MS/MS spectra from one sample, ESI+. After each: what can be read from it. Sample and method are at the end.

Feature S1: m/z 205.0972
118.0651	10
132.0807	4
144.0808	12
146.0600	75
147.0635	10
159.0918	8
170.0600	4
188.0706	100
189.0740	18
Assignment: Neutral formula C11H12N2O2 ([M+H]+); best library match Tryptophan, SMILES NC(Cc1c[nH]c2ccccc12)C(=O)O. The spectrum does not separate it from O=C(O)CNCc1c[nH]c2ccccc12. Retention time: 4.2 min.
Fragment ions: 188.0706 C11H10NO2+ | 170.0600 C11H8NO+ | 159.0918 C10H11N2+ | 146.0600 C9H8NO+ | 144.0808 C10H10N+ | 132.0807 C9H10N+ | 118.0651 C8H8N+

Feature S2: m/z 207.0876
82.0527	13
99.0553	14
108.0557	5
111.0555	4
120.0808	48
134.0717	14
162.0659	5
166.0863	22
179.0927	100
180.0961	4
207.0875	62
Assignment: Ion formula C9H11N4O2+; adduct and structure open. Retention time: 4.0 min.
Fragment ions: 207.0875 precursor | 179.0927 C8H11N4O+ | 162.0659 C8H8N3O+ | 134.0717 C7H8N3+ | 120.0808 C8H10N+ | 111.0555 C5H7N2O+ | 108.0557 C5H6N3+ | 99.0553 C4H7N2O+

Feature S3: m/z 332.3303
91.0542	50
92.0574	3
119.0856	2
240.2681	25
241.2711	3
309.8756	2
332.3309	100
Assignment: Ion formula C23H42N+; adduct and structure open. Retention time: 3.4 min.
Fragment ions: 332.3309 precursor | 240.2681 C16H34N+ | 119.0856 C9H11+ | 91.0542 C7H7+

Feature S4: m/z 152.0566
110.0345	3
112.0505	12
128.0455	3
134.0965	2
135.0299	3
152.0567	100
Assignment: Ion formula C5H6N5O+; adduct and structure open. Retention time: 3.5 min.
Fragment ions: 152.0567 precursor | 135.0299 C5H3N4O+ | 112.0505 C4H6N3O+ | 110.0345 C4H4N3O+

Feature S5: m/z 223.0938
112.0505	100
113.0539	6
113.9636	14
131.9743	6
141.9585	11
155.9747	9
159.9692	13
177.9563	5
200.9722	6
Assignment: Ion formula C8H11N6O2+; adduct and structure open. Retention time: 3.4 min.
Fragment ions: 112.0505 C4H6N3O+

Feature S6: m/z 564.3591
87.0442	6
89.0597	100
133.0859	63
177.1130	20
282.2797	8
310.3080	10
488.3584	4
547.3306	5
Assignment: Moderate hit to dodecaethylene glycol, OCCOCCOCCOCCOCCOCCOCCOCCOCCOCCOCCOCCO; C24H50O13 as [M+NH4]+. The formula is firmer than the structure. Retention time: 3.8 min.
Fragment ions: 547.3306 C24H51O13+ | 177.1130 C8H17O4+ | 133.0859 C6H13O3+ | 89.0597 C4H9O2+ | 87.0442 C4H7O2+

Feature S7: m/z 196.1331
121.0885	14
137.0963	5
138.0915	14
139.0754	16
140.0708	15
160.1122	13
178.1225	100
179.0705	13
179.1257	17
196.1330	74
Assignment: Ion formula C11H18NO2+; adduct and structure open. Retention time: 3.7 min.
Fragment ions: 196.1330 precursor | 178.1225 C11H16NO+ | 160.1122 C11H14N+ | 140.0708 C7H10NO2+ | 139.0754 C8H11O2+ | 138.0915 C8H12NO+ | 137.0963 C9H13O+ | 121.0885 C8H11N+•

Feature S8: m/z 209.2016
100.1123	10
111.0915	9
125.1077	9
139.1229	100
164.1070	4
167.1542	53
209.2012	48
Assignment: Ion formula C13H25N2+; adduct and structure open. Retention time: 3.2 min.
Fragment ions: 209.2012 precursor | 167.1542 C10H19N2+ | 139.1229 C8H15N2+ | 125.1077 C7H13N2+ | 111.0915 C6H11N2+ | 100.1123 C6H14N+

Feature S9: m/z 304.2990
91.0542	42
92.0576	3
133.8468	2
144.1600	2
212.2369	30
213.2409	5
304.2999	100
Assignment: [M]+ of C21H38N: Benzododecinium, CCCCCCCCCCCC[N+](C)(C)Cc1ccccc1, or an isomer much like it. Retention time: 3.7 min.
Fragment ions: 304.2999 precursor | 212.2369 C14H30N+ | 91.0542 C7H7+
Candidates for C21H38N [M]+, with the chance of each: Benzododecinium, CCCCCCCCCCCC[N+](C)(C)Cc1ccccc1 (0.95) | none of these (0.05)

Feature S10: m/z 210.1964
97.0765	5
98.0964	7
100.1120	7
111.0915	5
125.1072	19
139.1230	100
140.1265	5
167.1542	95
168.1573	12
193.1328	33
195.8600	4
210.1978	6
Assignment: Ion formula C12H24N3+; adduct and structure open. Retention time: 3.8 min.
Fragment ions: 210.1978 precursor | 167.1542 C10H19N2+ | 139.1230 C8H15N2+ | 125.1072 C7H13N2+ | 111.0915 C6H11N2+ | 100.1120 C6H14N+ | 98.0964 C6H12N+ | 97.0765 C5H9N2+

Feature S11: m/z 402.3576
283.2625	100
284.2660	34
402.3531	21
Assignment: Ion formula C23H48NO4+; adduct and structure open. Retention time: 3.6 min.
Fragment ions: 402.3531 precursor | 283.2625 C18H35O2+

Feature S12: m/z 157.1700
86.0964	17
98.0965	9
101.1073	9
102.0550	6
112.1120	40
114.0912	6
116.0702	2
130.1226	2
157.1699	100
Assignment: Ion formula C9H21N2+; adduct and structure open. Retention time: 3.7 min.
Fragment ions: 157.1699 precursor | 112.1120 C7H14N+ | 101.1073 C5H13N2+ | 98.0965 C6H12N+ | 86.0964 C5H12N+

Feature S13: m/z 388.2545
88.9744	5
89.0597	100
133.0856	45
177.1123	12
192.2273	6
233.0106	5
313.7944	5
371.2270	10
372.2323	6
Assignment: [M+NH4]+ of C16H34O9: Octaethylene glycol, OCCOCCOCCOCCOCCOCCOCCOCCO, or an isomer much like it. Class: Organooxygen compounds. Retention time: 3.4 min.
Fragment ions: 371.2270 C16H35O9+ | 177.1123 C8H17O4+ | 133.0856 C6H13O3+ | 89.0597 C4H9O2+
Candidates for C16H34O9 [M+NH4]+, with the chance of each: Octaethylene glycol, OCCOCCOCCOCCOCCOCCOCCOCCO (0.48) | none of these (0.52)

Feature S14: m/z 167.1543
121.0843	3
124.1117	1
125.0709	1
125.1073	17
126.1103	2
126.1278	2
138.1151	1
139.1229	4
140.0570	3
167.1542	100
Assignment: Ion formula C10H19N2+; adduct and structure open. Retention time: 3.2 min.
Fragment ions: 167.1542 precursor | 139.1229 C8H15N2+ | 126.1278 C8H16N+ | 125.1073 C7H13N2+ | 124.1117 C8H14N+

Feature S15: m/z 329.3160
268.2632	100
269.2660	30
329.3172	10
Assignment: Ion formula C19H41N2O2+; adduct and structure open. Retention time: 4.2 min.
Fragment ions: 329.3172 precursor | 268.2632 C17H34NO+
Candidates for C19H40N2O2 [M+H]+, with the chance of each: N,N-dimethyl-3-(tetradecanoylamino)propan-1-amine oxide, CCCCCCCCCCCCCC(=O)NCCC[N+](C)(C)[O-] (0.35) | none of these (0.65)

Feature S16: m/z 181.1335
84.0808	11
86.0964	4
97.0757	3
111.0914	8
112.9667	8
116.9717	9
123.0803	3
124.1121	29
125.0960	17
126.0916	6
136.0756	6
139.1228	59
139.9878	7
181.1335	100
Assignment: Ion formula C10H17N2O+; adduct and structure open. Retention time: 4.0 min.
Fragment ions: 181.1335 precursor | 139.1228 C8H15N2+ | 136.0756 C8H10NO+ | 126.0916 C7H12NO+ | 125.0960 C8H13O+ | 124.1121 C8H14N+ | 123.0803 C8H11O+ | 111.0914 C6H11N2+ | 97.0757 C5H9N2+ | 86.0964 C5H12N+ | 84.0808 C5H10N+

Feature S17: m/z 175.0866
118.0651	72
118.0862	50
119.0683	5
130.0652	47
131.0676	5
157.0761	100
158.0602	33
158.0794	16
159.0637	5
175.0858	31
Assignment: Likely formula C10H10N2O ([M+H]+, ion C10H11N2O+). Retention time: 3.8 min.
Fragment ions: 175.0858 precursor | 158.0602 C10H8NO+ | 157.0761 C10H9N2+ | 130.0652 C9H8N+ | 118.0651 C8H8N+
Candidates for C10H10N2O [M+H]+, with the chance of each: 2-amino-1-(1H-indol-3-yl)ethanone, NCC(=O)c1c[nH]c2ccccc12 (0.33) | none of these (0.67)

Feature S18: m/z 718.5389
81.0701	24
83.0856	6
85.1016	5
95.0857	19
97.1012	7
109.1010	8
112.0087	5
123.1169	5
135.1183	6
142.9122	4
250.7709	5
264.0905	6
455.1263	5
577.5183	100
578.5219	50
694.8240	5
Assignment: PE 34:1, C39H76NO8P, [M+H]+; phosphatidylethanolamine by its class-specific fragments. Retention time: 3.7 min.
Fragment ions: 577.5183 C37H69O4+ | 123.1169 C9H15+ | 109.1010 C8H13+ | 97.1012 C7H13+ | 95.0857 C7H11+ | 85.1016 C6H13+ | 83.0856 C6H11+ | 81.0701 C6H9+

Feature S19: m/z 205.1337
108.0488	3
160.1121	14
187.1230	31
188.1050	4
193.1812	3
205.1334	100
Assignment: Likely formula C12H16N2O ([M+H]+, ion C12H17N2O+). Retention time: 3.8 min.
Fragment ions: 205.1334 precursor | 187.1230 C12H15N2+ | 160.1121 C11H14N+
Candidates for C12H16N2O [M+H]+, with the chance of each: 3-(4-amino-3-pyridinyl)cyclohept-2-en-1-ol, Nc1ccncc1C1=CC(O)CCCC1 (0.12) | 3-amino-1-(4-methylphenyl)piperidin-2-one, Cc1ccc(N2CCCC(N)C2=O)cc1 (0.06) | 3-amino-1-(3-methylphenyl)piperidin-2-one, Cc1cccc(N2CCCC(N)C2=O)c1 (0.05) | none of these (0.77)

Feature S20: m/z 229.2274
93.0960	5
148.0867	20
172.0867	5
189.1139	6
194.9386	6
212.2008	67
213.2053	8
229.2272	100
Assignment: Likely formula C13H28N2O ([M+H]+, ion C13H29N2O+). Retention time: 4.0 min.
Fragment ions: 229.2272 precursor | 212.2008 C13H26NO+
Candidates for C13H28N2O [M+H]+, with the chance of each: N-(3-aminopropyl)decanamide, CCCCCCCCCC(=O)NCCCN (0.12) | N-(2-aminoethyl)undecanamide, CCCCCCCCCCC(=O)NCCN (0.06) | CCCCCCCNC(=O)CCCCCN (in silico) (0.03) | none of these (0.79)

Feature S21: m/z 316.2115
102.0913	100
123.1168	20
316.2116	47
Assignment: Likely formula C16H29NO5 ([M+H]+, ion C16H30NO5+). Class: Fatty Acyls. Retention time: 3.7 min.
Fragment ions: 316.2116 precursor | 123.1168 C9H15+ | 102.0913 C5H12NO+
Candidates for C16H29NO5 [M+H]+, with the chance of each: COC(=O)CCC(=O)OCCN1C(C)(C)CC(O)CC1(C)C (0.11) | CC1(C)CC(OC(=O)CCCC(=O)O)CC(C)(C)N1CCO (in silico) (0.03) | COC(=O)CCC(=O)OC1CC(C)(C)N(CCO)C(C)(C)C1 (in silico) (0.03) | none of these (0.83)

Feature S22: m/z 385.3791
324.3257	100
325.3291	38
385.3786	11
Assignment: Likely formula C23H48N2O2 ([M+H]+, ion C23H49N2O2+). Retention time: 4.0 min.
Fragment ions: 385.3786 precursor | 324.3257 C21H42NO+
Candidates for C23H48N2O2 [M+H]+, with the chance of each: N,N-dimethyl-3-(octadecanoylamino)propan-1-amine oxide, CCCCCCCCCCCCCCCCCC(=O)NCCC[N+](C)(C)[O-] (0.21) | none of these (0.79)

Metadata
Organism: Homo sapiens
Instrument: Q Exactive
Extract: methanol, then water/methanol 4:1
Treatment: tobramycin
Material: sputum
Method: HILIC positive DDA Q Exactive
Clinical group: cystic fibrosis
Project: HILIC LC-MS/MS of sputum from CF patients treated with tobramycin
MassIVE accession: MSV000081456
